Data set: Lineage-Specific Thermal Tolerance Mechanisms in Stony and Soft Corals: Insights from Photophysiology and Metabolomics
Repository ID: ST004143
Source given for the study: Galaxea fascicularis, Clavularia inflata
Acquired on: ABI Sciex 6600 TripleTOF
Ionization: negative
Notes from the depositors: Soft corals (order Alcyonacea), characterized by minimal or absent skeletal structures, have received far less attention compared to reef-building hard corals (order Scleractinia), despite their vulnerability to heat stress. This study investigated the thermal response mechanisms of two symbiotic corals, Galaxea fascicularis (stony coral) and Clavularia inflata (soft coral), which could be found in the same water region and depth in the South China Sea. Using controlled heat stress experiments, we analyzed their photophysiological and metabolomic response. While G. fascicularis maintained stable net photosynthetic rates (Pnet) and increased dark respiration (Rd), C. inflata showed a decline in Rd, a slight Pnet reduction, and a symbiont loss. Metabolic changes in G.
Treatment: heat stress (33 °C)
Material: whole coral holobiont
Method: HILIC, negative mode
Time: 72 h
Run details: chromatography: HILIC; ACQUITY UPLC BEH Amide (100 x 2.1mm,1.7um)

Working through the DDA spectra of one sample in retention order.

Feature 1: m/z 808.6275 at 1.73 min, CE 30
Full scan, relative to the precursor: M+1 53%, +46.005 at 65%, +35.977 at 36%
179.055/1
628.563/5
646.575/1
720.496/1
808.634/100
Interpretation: C47H86NO9-; most likely C47H87NO9 as [M-H]-. No structure assigned. Likely class: Sphingolipids.
Peak assignments: 179.055 = C6H11O6-; 628.563 = C41H74NO3- (loss of C6H12O6); 646.575 = C41H76NO4- (loss of C6H10O5); 808.634 = C47H86NO9- (precursor)

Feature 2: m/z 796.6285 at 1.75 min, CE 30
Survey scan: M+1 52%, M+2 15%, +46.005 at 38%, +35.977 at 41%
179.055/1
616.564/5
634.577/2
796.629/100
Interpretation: C46H86NO9-; most likely C46H87NO9 as [M-H]-. No structure assigned. Likely class: Sphingolipids.
Peak assignments: 179.055 = C6H11O6-; 616.564 = C40H74NO3- (loss of C6H12O6); 634.577 = C40H76NO4- (loss of C6H10O5); 796.629 = C46H86NO9- (precursor)

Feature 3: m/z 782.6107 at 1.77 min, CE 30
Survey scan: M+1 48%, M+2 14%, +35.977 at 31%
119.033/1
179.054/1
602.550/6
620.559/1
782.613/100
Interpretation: [M-H]- of HexCer 39:2;O3, C45H85NO9.
Peak assignments: 119.033 = C4H7O4-; 179.054 = C6H11O6-; 602.550 = C39H72NO3- (loss of C6H12O6); 620.559 = C39H74NO4- (loss of C6H10O5); 782.613 = C45H84NO9- (precursor)

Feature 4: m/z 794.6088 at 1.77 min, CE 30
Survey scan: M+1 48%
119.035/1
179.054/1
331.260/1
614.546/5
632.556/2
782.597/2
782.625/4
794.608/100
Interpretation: C46H84NO9-; most likely C46H85NO9 as [M-H]-. No structure assigned.
Peak assignments: 119.035 = C4H7O4-; 179.054 = C6H11O6-; 331.260 = C22H35O2-; 614.546 = C40H72NO3- (loss of C6H12O6); 632.556 = C40H74NO4- (loss of C6H10O5); 794.608 = C46H84NO9- (precursor)

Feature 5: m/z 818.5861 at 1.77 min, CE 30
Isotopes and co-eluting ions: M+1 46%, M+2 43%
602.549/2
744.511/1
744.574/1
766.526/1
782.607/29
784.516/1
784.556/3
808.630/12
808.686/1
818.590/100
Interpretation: [M+Cl]- of HexCer 39:2;O3, C45H85NO9. This ion alone may not settle the call.
Peak assignments: 782.607 = C45H84NO9- (loss of HCl); 784.556 = C44H79ClNO8- (loss of CH6O); 818.590 = C45H85ClNO9- (precursor)

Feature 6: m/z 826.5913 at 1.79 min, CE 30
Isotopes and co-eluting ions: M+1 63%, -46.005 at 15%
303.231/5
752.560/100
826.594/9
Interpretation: Composition C46H85NO9P-; not identified further. Likely class: Glycerophospholipids.
Peak assignments: 303.231 = C20H31O2-; 826.594 = C46H85NO9P- (precursor)

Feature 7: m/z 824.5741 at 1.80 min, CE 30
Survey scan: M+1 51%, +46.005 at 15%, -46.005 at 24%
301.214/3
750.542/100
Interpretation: Composition C46H83NO9P-; not identified further. Likely class: Glycerophospholipids.

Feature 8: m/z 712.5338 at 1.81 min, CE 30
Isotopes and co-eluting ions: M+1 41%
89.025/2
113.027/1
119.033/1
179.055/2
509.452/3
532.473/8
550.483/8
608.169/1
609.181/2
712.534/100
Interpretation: Composition C40H74NO9-; not identified further. Likely class: Sphingolipids.
Peak assignments: 89.025 = C3H5O3-; 179.055 = C6H11O6-; 509.452 = C32H61O4-; 532.473 = C34H62NO3- (loss of C6H12O6); 550.483 = C34H64NO4- (loss of C6H10O5); 712.534 = C40H74NO9- (precursor)

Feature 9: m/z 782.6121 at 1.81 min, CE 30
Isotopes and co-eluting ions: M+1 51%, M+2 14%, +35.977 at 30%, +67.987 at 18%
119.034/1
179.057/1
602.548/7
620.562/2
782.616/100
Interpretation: [M-H]- of HexCer 39:2;O3, C45H85NO9.
Peak assignments: 119.034 = C4H7O4-; 179.057 = C6H11O6-; 602.548 = C39H72NO3- (loss of C6H12O6); 620.562 = C39H74NO4- (loss of C6H10O5); 782.616 = C45H84NO9- (precursor)

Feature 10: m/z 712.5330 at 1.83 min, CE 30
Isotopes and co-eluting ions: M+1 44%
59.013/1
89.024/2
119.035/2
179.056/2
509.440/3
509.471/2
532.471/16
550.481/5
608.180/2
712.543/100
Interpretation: C40H74NO9-; most likely C40H75NO9 as [M-H]-. No structure assigned. Likely class: Sphingolipids.
Peak assignments: 59.013 = C2H3O2-; 89.024 = C3H5O3-; 119.035 = C4H7O4-; 179.056 = C6H11O6-; 532.471 = C34H62NO3- (loss of C6H12O6); 550.481 = C34H64NO4- (loss of C6H10O5); 712.543 = C40H74NO9- (precursor)

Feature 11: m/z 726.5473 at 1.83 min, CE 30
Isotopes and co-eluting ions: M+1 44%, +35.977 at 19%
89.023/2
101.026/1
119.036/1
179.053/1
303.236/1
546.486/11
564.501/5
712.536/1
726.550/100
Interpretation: C41H76NO9-; most likely C41H77NO9 as [M-H]-. No structure assigned. Likely class: Sphingolipids.
Peak assignments: 89.023 = C3H5O3-; 101.026 = C4H5O3-; 119.036 = C4H7O4-; 546.486 = C35H64NO3- (loss of C6H12O6); 564.501 = C35H66NO4- (loss of C6H10O5); 712.536 = C40H74NO9- (loss of CH2); 726.550 = C41H76NO9- (precursor)

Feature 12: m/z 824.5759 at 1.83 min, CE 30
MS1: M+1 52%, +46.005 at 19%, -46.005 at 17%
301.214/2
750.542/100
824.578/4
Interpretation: Composition C46H83NO9P-; not identified further. Likely class: Glycerophospholipids.
